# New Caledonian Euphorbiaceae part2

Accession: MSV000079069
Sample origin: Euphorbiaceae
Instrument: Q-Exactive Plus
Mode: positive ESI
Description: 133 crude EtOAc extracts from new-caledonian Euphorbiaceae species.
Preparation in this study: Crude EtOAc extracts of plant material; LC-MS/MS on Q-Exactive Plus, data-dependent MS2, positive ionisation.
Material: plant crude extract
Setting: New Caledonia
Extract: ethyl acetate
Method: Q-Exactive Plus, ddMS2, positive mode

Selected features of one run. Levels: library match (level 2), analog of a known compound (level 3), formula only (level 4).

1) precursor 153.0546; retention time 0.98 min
61.011 (2), 79.022 (4), 79.055 (34, C6H7+ (C2H2O3 lost)), 95.050 (2, C6H7O+ (C2H2O2 lost)), 101.014 (4), 107.049 (100, C7H7O+ (CH2O2 lost)), 108.053 (4), 109.011 (6), 111.044 (3, C6H7O2+ (C2H2O lost)), 111.969 (2), 123.008 (8), 125.060 (3, C7H9O2+ (CO lost)), 135.044 (19, C8H7O2+ (H2O lost)), 153.054 (21, C8H9O3+ (precursor))
What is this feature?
[M+H]+ of C8H8O3. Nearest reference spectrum 4-hydroxyphenylacetic acid, O=C(O)Cc1ccc(O)cc1; the fit is partial, so an isomer is as likely. Could also be 2-Hydroxyphenylacetic acid (O=C(O)Cc1ccccc1O). (Benzenoids > Phenols)

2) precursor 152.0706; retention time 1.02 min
61.011 (3), 79.055 (15, C6H7+ (C2H3NO2 lost)), 81.070 (3, C6H9+ (C2HNO2 lost)), 91.055 (3, C7H7+ benzyl/tropylium), 95.050 (2, C6H7O+ (C2H3NO lost)), 106.065 (31, C7H8N+ (CH2O2 lost)), 107.049 (63, C7H7O+ (CH3NO lost)), 109.011 (2), 109.065 (7, C7H9O+ (HNCO lost)), 123.008 (3), 124.076 (3, C7H10NO+ (CO lost)), 134.060 (30, C8H8NO+ (H2O lost)), 135.044 (33, C8H7O2+ (NH3 lost)), 152.070 (100, C8H10NO2+ (precursor))
Best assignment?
[M+H-H2O]+ of Norepinephrine (C8H11NO3); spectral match. NCC(O)c1ccc(O)c(O)c1. Compound class: Phenols.

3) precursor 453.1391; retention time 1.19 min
85.029 (11, C4H5O2+), 97.029 (2, C5H5O2+), 123.044 (47, C7H7O2+), 127.039 (4, C6H7O3+), 139.039 (100, C7H7O3+), 140.042 (3), 147.044 (15, C9H7O2+), 151.039 (5, C8H7O3+), 163.039 (4, C9H7O3+), 165.055 (11, C9H9O3+), 181.049 (4, C9H9O4+), 205.050 (4, C11H9O4+), 273.075 (2)
Identity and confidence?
Level 2: Catechin 3-O-glucose | C21H24O11 | [M+H]+ | Oc1cc(C2Oc3cc(O)cc(O)c3CC2OC2OC(CO)C(O)C(O)C2O)ccc1O Isomers are not excluded. (Flavonoids)
